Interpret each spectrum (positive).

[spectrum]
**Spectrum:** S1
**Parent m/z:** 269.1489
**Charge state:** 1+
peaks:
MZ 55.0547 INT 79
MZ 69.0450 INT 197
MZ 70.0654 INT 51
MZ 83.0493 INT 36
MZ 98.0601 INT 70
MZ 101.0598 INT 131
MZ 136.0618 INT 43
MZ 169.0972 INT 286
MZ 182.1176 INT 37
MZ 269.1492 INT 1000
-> Ion formula probably C13H21N2O4+. This ion alone may not settle the call. Estimated probability 0.65. RT = 0.5 min.
Peak assignments: 55.0547 C4H7+; 69.0450 C3H5N2+; 70.0654 C4H8N+ (C9H13NO4 lost); 83.0493 C5H7O+ (C8H14N2O3 lost); 98.0601 C5H8NO+ (C8H13NO3 lost); 101.0598 C5H9O2+ (C8H12N2O2 lost); 169.0972 C8H13N2O2+ (C5H8O2 lost); 182.1176 C10H16NO2+ (C3H5NO2 lost); 269.1492 C13H21N2O4+ (precursor)

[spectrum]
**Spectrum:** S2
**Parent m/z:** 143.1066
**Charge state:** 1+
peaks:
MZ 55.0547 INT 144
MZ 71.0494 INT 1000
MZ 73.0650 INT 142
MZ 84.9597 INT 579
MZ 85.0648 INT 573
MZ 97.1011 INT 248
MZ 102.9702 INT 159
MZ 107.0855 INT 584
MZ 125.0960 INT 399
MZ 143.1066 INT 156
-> Composition C8H15O2+; not identified further. Estimated probability 1.00. RT = 0.7 min.
Peak assignments: 55.0547 C4H7+ (C4H8O2 lost); 71.0494 C4H7O+ (C4H8O lost); 73.0650 C4H9O+ (C4H6O lost); 85.0648 C5H9O+ (C3H6O lost); 97.1011 C7H13+ (CH2O2 lost); 107.0855 C8H11+ (2 H2O lost); 125.0960 C8H13O+ (H2O lost); 143.1066 C8H15O2+ (precursor)

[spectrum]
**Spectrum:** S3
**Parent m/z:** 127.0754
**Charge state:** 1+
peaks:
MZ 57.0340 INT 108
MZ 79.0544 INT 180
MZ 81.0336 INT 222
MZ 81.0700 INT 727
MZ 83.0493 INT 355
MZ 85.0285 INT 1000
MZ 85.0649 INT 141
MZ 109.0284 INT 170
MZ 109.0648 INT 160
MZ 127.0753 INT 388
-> Composition C7H11O2+; not identified further. Estimated probability 1.00. RT = 0.5 min.
Peak assignments: 57.0340 C3H5O+ (C4H6O lost); 79.0544 C6H7+ (CH4O2 lost); 81.0336 C5H5O+ (C2H6O lost); 81.0700 C6H9+ (CH2O2 lost); 83.0493 C5H7O+ (C2H4O lost); 85.0285 C4H5O2+ (C3H6 lost); 85.0649 C5H9O+ (C2H2O lost); 109.0648 C7H9O+ (H2O lost); 127.0753 C7H11O2+ (precursor)

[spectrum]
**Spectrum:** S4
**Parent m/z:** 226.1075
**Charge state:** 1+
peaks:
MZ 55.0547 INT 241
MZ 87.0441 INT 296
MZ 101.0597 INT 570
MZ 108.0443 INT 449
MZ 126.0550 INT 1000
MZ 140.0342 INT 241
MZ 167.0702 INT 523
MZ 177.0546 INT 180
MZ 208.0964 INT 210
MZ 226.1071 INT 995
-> Composition C11H16NO4+; not identified further. Estimated probability 0.99. RT = 0.4 min.
Peak assignments: 55.0547 C4H7+ (C7H9NO4 lost); 87.0441 C4H7O2+ (C7H9NO2 lost); 101.0597 C5H9O2+ (C6H7NO2 lost); 108.0443 C6H6NO+ (C5H10O3 lost); 126.0550 C6H8NO2+ (C5H8O2 lost); 140.0342 C6H6NO3+ (C5H10O lost); 167.0702 C9H11O3+ (C2H5NO lost); 177.0546 C10H9O3+ (CH7NO lost); 208.0964 C11H14NO3+ (H2O lost); 226.1071 C11H16NO4+ (precursor)

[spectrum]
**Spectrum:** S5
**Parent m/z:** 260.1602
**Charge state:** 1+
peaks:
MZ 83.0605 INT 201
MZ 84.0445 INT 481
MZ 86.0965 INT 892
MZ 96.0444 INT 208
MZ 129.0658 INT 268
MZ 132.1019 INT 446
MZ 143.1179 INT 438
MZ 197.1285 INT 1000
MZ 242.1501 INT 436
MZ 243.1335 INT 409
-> C11H22N3O4+; most likely C11H21N3O4 as [M+H]+. No structure assigned. Class: Carboxylic acids and derivatives. Estimated probability 0.94. RT = 0.5 min.
Peak assignments: 83.0605 C4H7N2+ (C7H15NO4 lost); 84.0445 C4H6NO+ (C7H16N2O3 lost); 86.0965 C5H12N+ (C6H10N2O4 lost); 96.0444 C5H6NO+ (C6H16N2O3 lost); 129.0658 C5H9N2O2+ (C6H13NO2 lost); 132.1019 C6H14NO2+ (C5H8N2O2 lost); 143.1179 C7H15N2O+ (C4H7NO3 lost); 197.1285 C10H17N2O2+ (CH5NO2 lost); 242.1501 C11H20N3O3+ (H2O lost); 243.1335 C11H19N2O4+ (NH3 lost)

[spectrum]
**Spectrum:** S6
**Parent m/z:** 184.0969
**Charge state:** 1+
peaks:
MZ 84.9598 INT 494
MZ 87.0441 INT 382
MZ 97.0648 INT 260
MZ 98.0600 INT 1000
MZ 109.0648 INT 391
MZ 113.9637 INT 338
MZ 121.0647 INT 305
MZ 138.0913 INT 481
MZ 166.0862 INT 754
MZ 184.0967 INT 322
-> Composition C9H14NO3+; not identified further. Estimated probability 1.00. RT = 0.6 min.
Peak assignments: 87.0441 C4H7O2+ (C5H7NO lost); 97.0648 C6H9O+ (C3H5NO2 lost); 98.0600 C5H8NO+ (C4H6O2 lost); 109.0648 C7H9O+ (C2H5NO2 lost); 121.0647 C8H9O+ (CH5NO2 lost); 138.0913 C8H12NO+ (CH2O2 lost); 166.0862 C9H12NO2+ (H2O lost); 184.0967 C9H14NO3+ (precursor)

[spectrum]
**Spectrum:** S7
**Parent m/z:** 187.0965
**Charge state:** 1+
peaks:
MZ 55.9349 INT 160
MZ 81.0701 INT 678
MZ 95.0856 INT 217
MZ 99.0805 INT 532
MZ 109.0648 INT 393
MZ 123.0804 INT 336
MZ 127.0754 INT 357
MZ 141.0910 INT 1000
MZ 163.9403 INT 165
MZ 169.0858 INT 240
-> C9H15O4+; most likely C9H14O4 as [M+H]+. No structure assigned. Estimated probability 0.97. RT = 0.7 min.
Peak assignments: 81.0701 C6H9+ (C3H6O4 lost); 95.0856 C7H11+ (C2H4O4 lost); 99.0805 C6H11O+ (C3H4O3 lost); 109.0648 C7H9O+ (C2H6O3 lost); 123.0804 C8H11O+ (CH2O2 + H2O lost); 127.0754 C7H11O2+ (C2H4O2 lost); 141.0910 C8H13O2+ (CH2O2 lost); 169.0858 C9H13O3+ (H2O lost)

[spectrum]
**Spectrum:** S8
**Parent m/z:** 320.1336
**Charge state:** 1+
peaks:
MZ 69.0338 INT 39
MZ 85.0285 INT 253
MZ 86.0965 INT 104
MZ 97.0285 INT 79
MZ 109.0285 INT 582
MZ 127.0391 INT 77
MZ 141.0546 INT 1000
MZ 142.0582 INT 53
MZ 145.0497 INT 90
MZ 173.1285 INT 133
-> C13H22NO8+; most likely C13H18O8 as [M+NH4]+. No structure assigned. Estimated probability 0.98. RT = 0.5 min.
Peak assignments: 85.0285 C4H5O2+; 97.0285 C5H5O2+; 109.0285 C6H5O2+; 127.0391 C6H7O3+ (C7H15NO5 lost); 141.0546 C7H9O3+ (C6H13NO5 lost); 145.0497 C6H9O4+ (C7H13NO4 lost)
Chance of each structure for C13H18O8 [M+NH4]+: Methoxybenzenediol + O-Hex, COc1cc(O)ccc1OC1OC(CO)C(O)C(O)C1O 26%; COc1cc(O)cc(OC2OC(CO)C(O)C(O)C2O)c1 13%; Tachioside, COc1cc(OC2OC(CO)C(O)C(O)C2O)ccc1O 12%; COc1ccc(O)c(OC2OC(CO)C(O)C(O)C2O)c1 7%; COc1c(O)cccc1OC1OC(CO)C(O)C(O)C1O 6%; not listed 36%

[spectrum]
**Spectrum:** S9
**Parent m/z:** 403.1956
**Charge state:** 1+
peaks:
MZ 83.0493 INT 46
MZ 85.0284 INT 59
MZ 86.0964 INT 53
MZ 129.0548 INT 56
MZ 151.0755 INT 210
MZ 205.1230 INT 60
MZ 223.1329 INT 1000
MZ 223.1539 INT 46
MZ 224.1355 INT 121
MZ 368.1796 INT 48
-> C19H31O9+; most likely C19H30O9 as [M+H]+. No structure assigned. Estimated probability 0.91. RT = 0.8 min.
Peak assignments: 83.0493 C5H7O+; 85.0284 C4H5O2+; 129.0548 C6H9O3+; 151.0755 C9H11O2+; 205.1230 C13H17O2+ (C6H14O7 lost); 223.1329 C13H19O3+ (C6H12O6 lost); 223.1539 C10H23O5+ (C9H8O4 lost)

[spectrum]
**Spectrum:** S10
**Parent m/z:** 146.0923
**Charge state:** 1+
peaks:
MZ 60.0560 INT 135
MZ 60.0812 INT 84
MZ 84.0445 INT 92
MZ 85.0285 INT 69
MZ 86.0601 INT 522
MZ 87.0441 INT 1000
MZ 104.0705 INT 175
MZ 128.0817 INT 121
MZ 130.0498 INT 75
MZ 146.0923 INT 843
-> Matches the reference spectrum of 4-guanidinobutanoic acid. Formula C5H11N3O2, ion [M+H]+, structure NC(N)=NCCCC(=O)O. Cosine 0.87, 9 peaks. RT = 0.3 min.
Peak assignments: 60.0812 C3H10N+ (C2H2N2O2 lost); 86.0601 C4H8NO+ (CH4N2O lost); 87.0441 C4H7O2+ (*CCCC(=O)O); 104.0705 C4H10NO2+ (CH2N2 lost); 128.0817 C5H10N3O+ (H2O lost); 146.0923 C5H12N3O2+ (precursor)

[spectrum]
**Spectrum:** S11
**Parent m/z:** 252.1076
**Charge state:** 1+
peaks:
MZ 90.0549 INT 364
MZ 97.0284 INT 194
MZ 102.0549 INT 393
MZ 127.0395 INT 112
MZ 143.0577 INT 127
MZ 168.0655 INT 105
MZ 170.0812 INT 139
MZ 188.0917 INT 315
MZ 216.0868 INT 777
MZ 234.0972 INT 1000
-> C9H18NO7+; most likely C9H17NO7 as [M+H]+. No structure assigned. Class: Carboxylic acids and derivatives. Estimated probability 0.99. RT = 0.3 min.
Peak assignments: 90.0549 C3H8NO2+ (C6H10O5 lost); 97.0284 C5H5O2+ (C4H13NO5 lost); 102.0549 C4H8NO2+ (C5H10O5 lost); 127.0395 C6H7O3+ (C3H11NO4 lost); 168.0655 C8H10NO3+ (CH8O4 lost); 170.0812 C8H12NO3+ (CH6O4 lost); 188.0917 C8H14NO4+ (CH2O2 + H2O lost); 216.0868 C9H14NO5+ (2 H2O lost); 234.0972 C9H16NO6+ (H2O lost)
Chance of each structure for C9H17NO7 [M+H]+: N-(1-Deoxy-1-fructosyl)alanine, CC(NCC1(O)OC(CO)C(O)C1O)C(=O)O 17%; N-(1-deoxy-fructopyranos-1-yl)-alanine betaine, CC(NCC1(O)OCC(O)C(O)C1O)C(=O)O 11%; CC(NCC(=O)C(O)C(O)C(O)CO)C(=O)O 6%; CC(NC(C=O)C(O)C(O)C(O)CO)C(=O)O 4%; CC(NC1(CO)OCC(O)C(O)C1O)C(=O)O 4%; not listed 58%

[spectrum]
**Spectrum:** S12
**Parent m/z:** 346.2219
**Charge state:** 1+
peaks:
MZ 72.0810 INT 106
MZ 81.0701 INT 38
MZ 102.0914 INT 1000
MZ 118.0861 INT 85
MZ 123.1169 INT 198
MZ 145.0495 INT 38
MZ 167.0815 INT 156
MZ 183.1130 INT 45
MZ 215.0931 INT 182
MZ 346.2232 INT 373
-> C17H32NO6+; most likely C17H31NO6 as [M+H]+. No structure assigned. Estimated probability 0.94. RT = 0.8 min.
Peak assignments: 72.0810 C4H10N+; 102.0914 C5H12NO+; 118.0861 C5H12NO2+; 123.1169 C9H15+; 346.2232 C17H32NO6+ (precursor)
Chance of each structure for C17H31NO6 [M+H]+: CC1(C)CC(OC(=O)CCC(=O)OCCO)CC(C)(C)N1CCO (in silico) 16%; CC1(C)CC(OCCOC(=O)CCC(=O)O)CC(C)(C)N1CCO (in silico) 5%; not listed 79%

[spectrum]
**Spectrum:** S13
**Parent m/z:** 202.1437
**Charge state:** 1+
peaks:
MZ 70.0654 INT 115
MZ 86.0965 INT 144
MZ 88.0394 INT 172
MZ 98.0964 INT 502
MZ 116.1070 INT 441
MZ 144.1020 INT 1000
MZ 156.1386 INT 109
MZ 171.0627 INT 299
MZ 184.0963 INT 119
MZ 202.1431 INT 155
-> C10H20NO3+; most likely C10H19NO3 as [M+H]+. No structure assigned. Estimated probability 0.93. RT = 0.5 min.
Peak assignments: 70.0654 C4H8N+ (C6H12O3 lost); 86.0965 C5H12N+ (C5H8O3 lost); 88.0394 C3H6NO2+ (C7H14O lost); 98.0964 C6H12N+ (C4H8O3 lost); 116.1070 C6H14NO+ (C4H6O2 lost); 144.1020 C7H14NO2+ (C3H6O lost); 156.1386 C9H18NO+ (CH2O2 lost); 202.1431 C10H20NO3+ (precursor)
Chance of each structure for C10H19NO3 [M+H]+: CCC(C)C(NCCC(C)=O)C(=O)O (in silico) 5%; CC(=O)CC(C)NC(C(=O)O)C(C)C 5%; CC(=O)CCNC(CC(C)C)C(=O)O (in silico) 4%; not listed 86%

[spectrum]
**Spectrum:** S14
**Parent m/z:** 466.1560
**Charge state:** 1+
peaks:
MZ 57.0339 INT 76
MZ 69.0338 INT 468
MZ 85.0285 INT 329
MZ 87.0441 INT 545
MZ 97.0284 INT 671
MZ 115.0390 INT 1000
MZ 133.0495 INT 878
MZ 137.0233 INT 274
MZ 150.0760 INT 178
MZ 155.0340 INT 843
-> C18H28NO13+; most likely C18H24O13 as [M+NH4]+. No structure assigned. Estimated probability 0.99. RT = 0.7 min.
Peak assignments: 57.0339 C3H5O+; 69.0338 C4H5O+; 85.0285 C4H5O2+; 87.0441 C4H7O2+; 97.0284 C5H5O2+; 115.0390 C5H7O3+; 133.0495 C5H9O4+; 137.0233 C7H5O3+; 150.0760 C5H12NO4+; 155.0340 C7H7O4+
Chance of each structure for C18H24O13 [M+NH4]+: O=C(OC1OC(COC2OCC(O)(CO)C2O)C(O)C(O)C1O)c1ccc(O)c(O)c1 13%; O=C(O)c1ccc(O)c(OC2OC(COC3OCC(O)(CO)C3O)C(O)C(O)C2O)c1 (in silico) 4%; O=C(O)c1ccc(OC2OC(COC3OCC(O)(CO)C3O)C(O)C(O)C2O)c(O)c1 (in silico) 4%; not listed 79%

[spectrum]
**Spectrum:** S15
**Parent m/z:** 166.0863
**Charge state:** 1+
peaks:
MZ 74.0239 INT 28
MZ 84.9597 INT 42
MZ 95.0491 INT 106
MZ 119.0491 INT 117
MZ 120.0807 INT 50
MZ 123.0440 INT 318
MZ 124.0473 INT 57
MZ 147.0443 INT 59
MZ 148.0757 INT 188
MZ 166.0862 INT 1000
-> Composition C9H12NO2+; not identified further. Estimated probability 0.99. RT = 0.4 min.
Peak assignments: 74.0239 C2H4NO2+ (C7H8 lost); 95.0491 C6H7O+ (C3H5NO lost); 119.0491 C8H7O+ (CH5NO lost); 120.0807 C8H10N+ (CH2O2 lost); 123.0440 C7H7O2+ (C2H5N lost); 148.0757 C9H10NO+ (H2O lost); 166.0862 C9H12NO2+ (precursor)

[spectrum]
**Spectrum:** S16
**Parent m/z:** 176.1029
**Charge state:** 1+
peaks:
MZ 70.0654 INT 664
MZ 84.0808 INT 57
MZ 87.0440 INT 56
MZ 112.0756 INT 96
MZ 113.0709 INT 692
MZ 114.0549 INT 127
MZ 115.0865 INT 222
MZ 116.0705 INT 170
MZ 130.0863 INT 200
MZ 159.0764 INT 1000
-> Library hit: Citrulline; C6H13N3O3; [M+H]+; C(CCNC(N)=O)C(N)C(=O)O. RT = 0.3 min.
Peak assignments: 70.0654 C4H8N+ (C2H6N2O3 lost); 113.0709 C5H9N2O+ (CH5NO2 lost); 114.0549 C5H8NO2+ (CH6N2O lost); 115.0865 C5H11N2O+ (CH3NO2 lost); 116.0705 C5H10NO2+ (*CCCC(N)C(=O)O); 159.0764 C6H11N2O3+ (NH3 lost)

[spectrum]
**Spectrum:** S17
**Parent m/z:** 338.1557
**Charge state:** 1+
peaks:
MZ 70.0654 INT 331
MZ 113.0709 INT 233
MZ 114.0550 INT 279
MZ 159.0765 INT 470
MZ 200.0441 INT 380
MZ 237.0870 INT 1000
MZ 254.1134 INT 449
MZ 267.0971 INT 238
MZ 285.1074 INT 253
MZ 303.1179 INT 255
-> C12H24N3O8+; most likely C12H23N3O8 as [M+H]+. No structure assigned. Estimated probability 0.97. RT = 0.3 min.
Peak assignments: 70.0654 C4H8N+; 113.0709 C5H9N2O+; 114.0550 C5H8NO2+; 159.0765 C6H11N2O3+ (C6H13NO5 lost); 237.0870 C11H13N2O4+ (CH11NO4 lost); 254.1134 C11H16N3O4+ (CH8O4 lost); 267.0971 C12H15N2O5+ (H9NO3 lost); 285.1074 C12H17N2O6+ (2 H2O + NH3 lost); 303.1179 C12H19N2O7+ (H2O + NH3 lost)
Chance of each structure for C12H23N3O8 [M+H]+: NC(=O)NCCCC(NCC(=O)C(O)C(O)C(O)CO)C(=O)O (in silico) 12%; NC(=O)NCCCC(NCC1(O)OC(CO)C(O)C1O)C(=O)O (in silico) 3%; not listed 85%

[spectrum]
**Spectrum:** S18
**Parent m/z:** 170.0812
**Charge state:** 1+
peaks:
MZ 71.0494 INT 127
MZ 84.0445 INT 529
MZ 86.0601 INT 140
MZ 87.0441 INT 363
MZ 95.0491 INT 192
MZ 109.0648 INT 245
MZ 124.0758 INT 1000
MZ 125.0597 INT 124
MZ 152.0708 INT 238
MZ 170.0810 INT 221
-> Composition C8H12NO3+; not identified further. Estimated probability 0.99. RT = 0.4 min.
Peak assignments: 71.0494 C4H7O+ (C4H5NO2 lost); 84.0445 C4H6NO+ (C4H6O2 lost); 86.0601 C4H8NO+ (C4H4O2 lost); 87.0441 C4H7O2+ (C4H5NO lost); 95.0491 C6H7O+ (C2H5NO2 lost); 109.0648 C7H9O+ (CH3NO2 lost); 124.0758 C7H10NO+ (CH2O2 lost); 125.0597 C7H9O2+ (CH3NO lost); 152.0708 C8H10NO2+ (H2O lost); 170.0810 C8H12NO3+ (precursor)

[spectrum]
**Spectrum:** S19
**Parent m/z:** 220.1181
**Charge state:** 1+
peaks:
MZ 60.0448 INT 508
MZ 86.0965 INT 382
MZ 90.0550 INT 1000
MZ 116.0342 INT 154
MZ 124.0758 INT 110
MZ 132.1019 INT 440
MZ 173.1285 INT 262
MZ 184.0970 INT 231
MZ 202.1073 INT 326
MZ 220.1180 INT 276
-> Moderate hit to pantothenic acid, CC(C)(CO)C(O)C(=O)NCCC(=O)O; C9H17NO5 as [M+H]+. The formula is firmer than the structure. RT = 0.5 min.
Peak assignments: 86.0965 C5H12N+ (C4H6O5 lost); 90.0550 C3H8NO2+ (C6H10O3 lost); 116.0342 C4H6NO3+ (C5H12O2 lost); 124.0758 C7H10NO+ (C2H8O4 lost); 184.0970 C9H14NO3+ (2 H2O lost); 202.1073 C9H16NO4+ (H2O lost); 220.1180 C9H18NO5+ (precursor)

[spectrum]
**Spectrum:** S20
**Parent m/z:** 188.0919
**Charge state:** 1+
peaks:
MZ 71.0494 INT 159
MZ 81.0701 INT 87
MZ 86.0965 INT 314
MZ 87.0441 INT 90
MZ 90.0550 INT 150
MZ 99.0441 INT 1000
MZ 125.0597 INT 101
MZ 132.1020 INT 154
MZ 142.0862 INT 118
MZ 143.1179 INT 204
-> C8H14NO4+; most likely C8H13NO4 as [M+H]+. No structure assigned. Estimated probability 0.82. RT = 0.5 min.
Peak assignments: 71.0494 C4H7O+ (C4H7NO3 lost); 81.0701 C6H9+ (C2H5NO4 lost); 86.0965 C5H12N+ (C3H2O4 lost); 87.0441 C4H7O2+ (C4H7NO2 lost); 90.0550 C3H8NO2+ (C5H6O2 lost); 99.0441 C5H7O2+ (C3H7NO2 lost); 125.0597 C7H9O2+ (CH5NO2 lost); 132.1020 C6H14NO2+ (C2O2 lost); 142.0862 C7H12NO2+ (CH2O2 lost)
Chance of each structure for C8H13NO4 [M+H]+: 2-(4-oxopentanoylamino)propanoic acid, CC(=O)CCC(=O)NC(C)C(=O)O 49%; not listed 51%

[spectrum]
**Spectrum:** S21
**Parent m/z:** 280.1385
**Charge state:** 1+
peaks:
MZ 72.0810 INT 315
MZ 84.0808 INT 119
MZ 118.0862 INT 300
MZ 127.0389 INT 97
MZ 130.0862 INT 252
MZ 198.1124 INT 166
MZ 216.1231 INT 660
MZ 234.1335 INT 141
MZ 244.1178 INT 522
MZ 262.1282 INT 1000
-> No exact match. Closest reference: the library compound, CC(C)(C)C(N)C(=O)OCC(=O)C(O)C(O)C(O)CO ([M+H]+ 294.1547), shifted by -14.0157 (-CH2). Ion C11H22NO7+, neutral C11H21NO7. Suggests one CH2 fewer (demethylated form or lower homolog). Treat the relationship as a lead only. RT = 0.3 min.
Peak assignments: 72.0810 C4H10N+; 84.0808 C5H10N+ (C6H12O7 lost); 118.0862 C5H12NO2+ (C6H10O5 lost); 130.0862 C6H12NO2+ (C5H10O5 lost); 198.1124 C10H16NO3+ (CH6O4 lost); 216.1231 C10H18NO4+ (CH2O2 + H2O lost); 234.1335 C10H20NO5+ (CH2O2 lost); 244.1178 C11H18NO5+ (2 H2O lost); 262.1282 C11H20NO6+ (H2O lost)

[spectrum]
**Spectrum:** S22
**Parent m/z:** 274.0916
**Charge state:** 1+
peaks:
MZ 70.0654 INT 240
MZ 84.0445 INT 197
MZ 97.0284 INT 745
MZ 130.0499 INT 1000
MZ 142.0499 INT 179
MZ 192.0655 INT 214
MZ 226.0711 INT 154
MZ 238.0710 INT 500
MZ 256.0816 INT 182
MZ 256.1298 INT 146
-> Composition C11H16NO7+; not identified further. Estimated probability 0.99. RT = 0.3 min.
Peak assignments: 70.0654 C4H8N+; 84.0445 C4H6NO+ (C7H10O6 lost); 97.0284 C5H5O2+ (C6H11NO5 lost); 130.0499 C5H8NO3+ (C6H8O4 lost); 142.0499 C6H8NO3+ (C5H8O4 lost); 192.0655 C10H10NO3+ (CH6O4 lost); 226.0711 C10H12NO5+ (CH4O2 lost); 238.0710 C11H12NO5+ (2 H2O lost); 256.0816 C11H14NO6+ (H2O lost)
Chance of each structure for C11H17NO8 [M+H-H2O]+: N-Fructosyl pyroglutamate, O=C(O)C1CCC(=O)N1CC1(O)OC(CO)C(O)C1O 12%; O=C(O)C1CCC(=O)N1CC1(O)OCC(O)C(O)C1O 7%; O=C(CN1C(=O)CCC1C(=O)O)C(O)C(O)C(O)CO 4%; not listed 77%

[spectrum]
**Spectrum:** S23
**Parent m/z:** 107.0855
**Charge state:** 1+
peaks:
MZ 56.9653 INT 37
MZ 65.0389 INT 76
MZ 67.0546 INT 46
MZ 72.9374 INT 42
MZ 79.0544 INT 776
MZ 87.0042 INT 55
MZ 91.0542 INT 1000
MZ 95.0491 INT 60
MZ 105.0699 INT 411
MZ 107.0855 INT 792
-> Composition C8H11+; not identified further. Estimated probability 1.00. RT = 0.8 min.
Peak assignments: 65.0389 C5H5+ (C3H6 lost); 67.0546 C5H7+ (C3H4 lost); 79.0544 C6H7+ (C2H4 lost); 91.0542 C7H7+ (CH4 lost); 107.0855 C8H11+ (precursor)

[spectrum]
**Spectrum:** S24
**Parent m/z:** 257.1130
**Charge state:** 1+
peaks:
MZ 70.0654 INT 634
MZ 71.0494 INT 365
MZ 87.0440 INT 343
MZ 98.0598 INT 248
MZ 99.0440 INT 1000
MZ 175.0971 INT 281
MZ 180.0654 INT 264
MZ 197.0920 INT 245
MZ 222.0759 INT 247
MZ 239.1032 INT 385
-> C11H17N2O5+; most likely C11H16N2O5 as [M+H]+. No structure assigned. Estimated probability 0.84. RT = 0.4 min.
Peak assignments: 70.0654 C4H8N+ (C7H9NO5 lost); 71.0494 C4H7O+ (C7H10N2O4 lost); 87.0440 C4H7O2+ (C7H10N2O3 lost); 98.0598 C5H8NO+ (C6H9NO4 lost); 99.0440 C5H7O2+ (C6H10N2O3 lost); 175.0971 C8H15O4+ (C3H2N2O lost); 180.0654 C9H10NO3+ (C2H7NO2 lost); 197.0920 C9H13N2O3+ (C2H4O2 lost); 222.0759 C11H12NO4+ (H2O + NH3 lost); 239.1032 C11H15N2O4+ (H2O lost)

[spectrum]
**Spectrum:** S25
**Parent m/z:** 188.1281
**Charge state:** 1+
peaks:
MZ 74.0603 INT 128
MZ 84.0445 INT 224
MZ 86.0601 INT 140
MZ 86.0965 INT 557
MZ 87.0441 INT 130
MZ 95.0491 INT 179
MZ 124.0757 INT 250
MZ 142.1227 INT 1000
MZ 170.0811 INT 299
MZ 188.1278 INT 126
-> Composition C9H18NO3+; not identified further. Estimated probability 1.00. RT = 0.4 min.
Peak assignments: 74.0603 C3H8NO+ (C6H10O2 lost); 84.0445 C4H6NO+ (C5H12O2 lost); 86.0601 C4H8NO+ (C5H10O2 lost); 86.0965 C5H12N+ (C4H6O3 lost); 87.0441 C4H7O2+ (C5H11NO lost); 95.0491 C6H7O+ (C3H11NO2 lost); 124.0757 C7H10NO+ (C2H8O2 lost); 142.1227 C8H16NO+ (CH2O2 lost); 188.1278 C9H18NO3+ (precursor)

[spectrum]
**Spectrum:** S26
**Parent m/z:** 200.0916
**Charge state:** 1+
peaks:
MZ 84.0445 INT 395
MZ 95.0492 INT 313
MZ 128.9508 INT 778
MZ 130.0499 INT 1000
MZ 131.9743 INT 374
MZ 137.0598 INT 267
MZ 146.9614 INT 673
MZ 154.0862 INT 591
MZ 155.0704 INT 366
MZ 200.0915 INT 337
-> Composition C9H14NO4+; not identified further. Estimated probability 1.00. RT = 0.5 min.
Peak assignments: 84.0445 C4H6NO+ (C5H8O3 lost); 95.0492 C6H7O+ (C3H7NO3 lost); 130.0499 C5H8NO3+ (C4H6O lost); 137.0598 C8H9O2+ (CH5NO2 lost); 154.0862 C8H12NO2+ (CH2O2 lost); 155.0704 C8H11O3+ (CH3NO lost); 200.0915 C9H14NO4+ (precursor)
Chance of each structure for C9H13NO4 [M+H]+: 5-oxo-1-(3-oxobutyl)pyrrolidine-2-carboxylic acid, CC(=O)CCN1C(=O)CCC1C(=O)O 19%; 1-butanoyl-5-oxopyrrolidine-2-carboxylic acid, CCCC(=O)N1C(=O)CCC1C(=O)O 4%; O=C1CCC(C(=O)OCC=CCO)N1 (in silico) 3%; not listed 74%

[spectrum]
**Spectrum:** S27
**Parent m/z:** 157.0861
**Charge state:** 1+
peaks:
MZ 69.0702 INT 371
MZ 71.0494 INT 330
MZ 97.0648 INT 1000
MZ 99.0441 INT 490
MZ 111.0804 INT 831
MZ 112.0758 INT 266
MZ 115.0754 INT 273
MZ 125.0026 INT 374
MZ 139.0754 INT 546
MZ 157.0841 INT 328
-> Formula only (level 4): ion C8H13O3+; adduct uncertain. RT = 0.5 min.
Peak assignments: 69.0702 C5H9+ (C3H4O3 lost); 71.0494 C4H7O+ (C4H6O2 lost); 97.0648 C6H9O+ (C2H4O2 lost); 99.0441 C5H7O2+ (C3H6O lost); 111.0804 C7H11O+ (CH2O2 lost); 115.0754 C6H11O2+ (C2H2O lost); 139.0754 C8H11O2+ (H2O lost); 157.0841 C8H13O3+ (precursor)

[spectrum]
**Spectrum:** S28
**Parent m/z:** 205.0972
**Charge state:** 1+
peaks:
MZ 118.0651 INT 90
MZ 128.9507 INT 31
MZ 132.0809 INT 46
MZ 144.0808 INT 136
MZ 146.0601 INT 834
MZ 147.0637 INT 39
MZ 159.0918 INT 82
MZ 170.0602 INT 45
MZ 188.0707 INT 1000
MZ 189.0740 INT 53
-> Tryptophan, C11H12N2O2, [M+H]+, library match (level 2). SMILES NC(Cc1c[nH]c2ccccc12)C(=O)O Ambiguous: O=C(O)CNCc1c[nH]c2ccccc12 fits too. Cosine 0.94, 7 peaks. RT = 0.8 min.
Peak assignments: 118.0651 C8H8N+ (C3H5NO2 lost); 132.0809 C9H10N+ (C2H3NO2 lost); 144.0808 C10H10N+ (CH3NO2 lost); 146.0601 C9H8NO+ (C2H5NO lost); 159.0918 C10H11N2+ (CH2O2 lost); 170.0602 C11H8NO+ (H2O + NH3 lost); 188.0707 C11H10NO2+ (NH3 lost)

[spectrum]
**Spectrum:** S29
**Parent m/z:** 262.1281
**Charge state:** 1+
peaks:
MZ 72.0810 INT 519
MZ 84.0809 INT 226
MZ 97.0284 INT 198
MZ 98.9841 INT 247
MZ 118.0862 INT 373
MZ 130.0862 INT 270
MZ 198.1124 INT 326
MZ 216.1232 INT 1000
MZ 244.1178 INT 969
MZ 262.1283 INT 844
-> Composition C11H20NO6+; not identified further. Estimated probability 1.00. RT = 0.3 min.
Peak assignments: 72.0810 C4H10N+ (C7H10O6 lost); 84.0809 C5H10N+ (C6H10O6 lost); 97.0284 C5H5O2+ (C6H15NO4 lost); 118.0862 C5H12NO2+ (C6H8O4 lost); 130.0862 C6H12NO2+ (C5H8O4 lost); 198.1124 C10H16NO3+ (CH2O2 + H2O lost); 216.1232 C10H18NO4+ (CH2O2 lost); 244.1178 C11H18NO5+ (H2O lost); 262.1283 C11H20NO6+ (precursor)

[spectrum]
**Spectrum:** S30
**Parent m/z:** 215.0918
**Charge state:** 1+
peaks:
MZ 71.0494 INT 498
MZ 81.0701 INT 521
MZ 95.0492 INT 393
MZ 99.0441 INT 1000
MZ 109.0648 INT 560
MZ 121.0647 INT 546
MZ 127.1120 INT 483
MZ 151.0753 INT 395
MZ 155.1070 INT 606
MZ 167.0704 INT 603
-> Precursor ion composition C10H15O5+; no structure assigned. RT = 0.7 min.
Peak assignments: 71.0494 C4H7O+ (C6H8O4 lost); 81.0701 C6H9+ (C4H6O5 lost); 95.0492 C6H7O+ (C4H8O4 lost); 99.0441 C5H7O2+ (C5H8O3 lost); 109.0648 C7H9O+ (C3H6O4 lost); 121.0647 C8H9O+ (C2H6O4 lost); 127.1120 C8H15O+ (C2O4 lost); 151.0753 C9H11O2+ (CH2O2 + H2O lost); 167.0704 C9H11O3+ (CH4O2 lost)

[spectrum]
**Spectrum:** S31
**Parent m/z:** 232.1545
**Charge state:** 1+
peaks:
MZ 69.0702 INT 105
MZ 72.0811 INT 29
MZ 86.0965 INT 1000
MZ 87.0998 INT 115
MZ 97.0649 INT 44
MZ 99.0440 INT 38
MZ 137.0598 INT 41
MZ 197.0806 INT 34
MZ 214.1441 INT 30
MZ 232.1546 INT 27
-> Composition C11H22NO4+; not identified further. Estimated probability 1.00. RT = 0.7 min.
Peak assignments: 69.0702 C5H9+ (C6H13NO4 lost); 86.0965 C5H12N+ (C6H10O4 lost); 97.0649 C6H9O+ (C5H13NO3 lost); 137.0598 C8H9O2+ (C3H13NO2 lost); 232.1546 C11H22NO4+ (precursor)

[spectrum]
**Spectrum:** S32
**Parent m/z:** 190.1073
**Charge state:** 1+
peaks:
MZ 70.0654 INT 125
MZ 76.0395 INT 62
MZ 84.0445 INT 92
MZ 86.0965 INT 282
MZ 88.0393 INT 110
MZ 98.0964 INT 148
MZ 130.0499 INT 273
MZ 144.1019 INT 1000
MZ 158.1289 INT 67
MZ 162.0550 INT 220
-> Composition C8H16NO4+; not identified further. Estimated probability 1.00. RT = 0.4 min.
Peak assignments: 70.0654 C4H8N+ (C4H8O4 lost); 76.0395 C2H6NO2+ (C6H10O2 lost); 84.0445 C4H6NO+ (C4H10O3 lost); 86.0965 C5H12N+ (C3H4O4 lost); 88.0393 C3H6NO2+ (C5H10O2 lost); 98.0964 C6H12N+ (C2H4O4 lost); 130.0499 C5H8NO3+ (C3H8O lost); 144.1019 C7H14NO2+ (CH2O2 lost)

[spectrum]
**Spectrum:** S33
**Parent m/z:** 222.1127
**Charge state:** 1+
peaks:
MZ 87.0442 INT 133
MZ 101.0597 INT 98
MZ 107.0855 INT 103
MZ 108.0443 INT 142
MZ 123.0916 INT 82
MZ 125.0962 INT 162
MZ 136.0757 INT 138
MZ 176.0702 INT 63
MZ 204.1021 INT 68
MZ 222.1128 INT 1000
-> Composition C12H16NO3+; not identified further. Estimated probability 0.97. RT = 0.4 min.
Peak assignments: 87.0442 C4H7O2+ (C8H9NO lost); 101.0597 C5H9O2+ (C7H7NO lost); 107.0855 C8H11+ (C4H5NO3 lost); 108.0443 C6H6NO+ (C6H10O2 lost); 125.0962 C8H13O+ (C4H3NO2 lost); 136.0757 C8H10NO+ (C4H6O2 lost); 176.0702 C10H10NO2+ (C2H6O lost); 204.1021 C12H14NO2+ (H2O lost); 222.1128 C12H16NO3+ (precursor)

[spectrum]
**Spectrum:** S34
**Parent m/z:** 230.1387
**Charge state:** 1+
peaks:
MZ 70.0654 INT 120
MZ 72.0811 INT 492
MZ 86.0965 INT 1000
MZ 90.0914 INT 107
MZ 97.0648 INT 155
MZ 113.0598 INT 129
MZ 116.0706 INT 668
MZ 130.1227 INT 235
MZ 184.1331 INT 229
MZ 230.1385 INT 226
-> C11H20NO4+; most likely C11H19NO4 as [M+H]+. No structure assigned. Estimated probability 0.89. RT = 0.8 min.
Peak assignments: 70.0654 C4H8N+ (C7H12O4 lost); 72.0811 C4H10N+ (C7H10O4 lost); 86.0965 C5H12N+ (C6H8O4 lost); 90.0914 C4H12NO+ (C7H8O3 lost); 97.0648 C6H9O+ (C5H11NO3 lost); 113.0598 C6H9O2+ (C5H11NO2 lost); 116.0706 C5H10NO2+ (C6H10O2 lost); 130.1227 C7H16NO+ (C4H4O3 lost); 184.1331 C10H18NO2+ (CH2O2 lost); 230.1385 C11H20NO4+ (precursor)

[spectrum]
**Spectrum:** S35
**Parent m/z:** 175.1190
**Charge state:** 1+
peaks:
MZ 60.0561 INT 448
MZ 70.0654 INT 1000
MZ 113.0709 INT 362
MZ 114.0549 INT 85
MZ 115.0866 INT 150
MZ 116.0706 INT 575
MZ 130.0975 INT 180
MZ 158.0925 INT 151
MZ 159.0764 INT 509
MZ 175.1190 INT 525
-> Arginine, NC(N)=NCCCC(N)C(=O)O; C6H14N4O2, [M+H]+. No standard was run. Estimated probability 0.93. RT = 0.3 min.
Peak assignments: 70.0654 C4H8N+ (C2H7N3O2 lost); 113.0709 C5H9N2O+ (CH6N2O lost); 114.0549 C5H8NO2+ (CH7N3 lost); 115.0866 C5H11N2O+ (CH4N2O lost); 116.0706 C5H10NO2+ (*CCCC(N)C(=O)O); 130.0975 C5H12N3O+ (CH3NO lost); 158.0925 C6H12N3O2+ (NH3 lost); 175.1190 C6H15N4O2+ (precursor)
Chance of each structure for C6H14N4O2 [M+H]+: Arginine, NC(N)=NCCCC(N)C(=O)O 93%; not listed 7%

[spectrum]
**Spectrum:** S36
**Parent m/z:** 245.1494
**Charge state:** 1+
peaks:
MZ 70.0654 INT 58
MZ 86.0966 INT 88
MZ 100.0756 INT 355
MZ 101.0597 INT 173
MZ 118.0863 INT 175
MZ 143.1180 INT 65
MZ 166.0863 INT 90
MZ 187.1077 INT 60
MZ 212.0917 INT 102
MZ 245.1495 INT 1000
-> Composition C11H21N2O4+; not identified further. Estimated probability 0.99. RT = 0.5 min.
Peak assignments: 70.0654 C4H8N+ (C7H13NO4 lost); 86.0966 C5H12N+ (C6H9NO4 lost); 100.0756 C5H10NO+ (C6H11NO3 lost); 101.0597 C5H9O2+ (C6H12N2O2 lost); 118.0863 C5H12NO2+ (C6H9NO2 lost); 143.1180 C7H15N2O+ (C4H6O3 lost); 166.0863 C9H12NO2+ (C2H9NO2 lost); 187.1077 C8H15N2O3+ (C3H6O lost); 245.1495 C11H21N2O4+ (precursor)

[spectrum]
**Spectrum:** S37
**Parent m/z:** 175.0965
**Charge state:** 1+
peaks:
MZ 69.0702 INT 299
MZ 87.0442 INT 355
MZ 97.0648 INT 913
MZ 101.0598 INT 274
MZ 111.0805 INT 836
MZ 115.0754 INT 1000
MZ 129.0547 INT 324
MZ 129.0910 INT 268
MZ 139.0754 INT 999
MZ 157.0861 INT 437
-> The ion is best explained as C8H15O4+. RT = 0.5 min.
Peak assignments: 69.0702 C5H9+ (C3H6O4 lost); 87.0442 C4H7O2+ (C4H8O2 lost); 97.0648 C6H9O+ (C2H6O3 lost); 101.0598 C5H9O2+ (C3H6O2 lost); 111.0805 C7H11O+ (CH2O2 + H2O lost); 115.0754 C6H11O2+ (C2H4O2 lost); 129.0547 C6H9O3+ (C2H6O lost); 129.0910 C7H13O2+ (CH2O2 lost); 139.0754 C8H11O2+ (2 H2O lost); 157.0861 C8H13O3+ (H2O lost)

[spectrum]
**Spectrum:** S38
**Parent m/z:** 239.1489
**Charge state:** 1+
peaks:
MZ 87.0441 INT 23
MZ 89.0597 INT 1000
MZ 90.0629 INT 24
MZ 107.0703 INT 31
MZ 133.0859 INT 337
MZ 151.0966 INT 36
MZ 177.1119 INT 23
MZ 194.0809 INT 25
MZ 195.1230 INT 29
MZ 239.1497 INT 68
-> Composition C10H23O6+; not identified further. May be an in-source fragment. Estimated probability 1.00. RT = 0.7 min.
Peak assignments: 89.0597 C4H9O2+ (C6H14O4 lost); 133.0859 C6H13O3+ (C4H10O3 lost); 239.1497 C10H23O6+ (precursor)

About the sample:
Species: Homo sapiens
Mass spectrometer: Q Exactive
Dose: 1 mg feces
Material: feces
Method: C18 RP-UHPLC Q Exactive positive
Title: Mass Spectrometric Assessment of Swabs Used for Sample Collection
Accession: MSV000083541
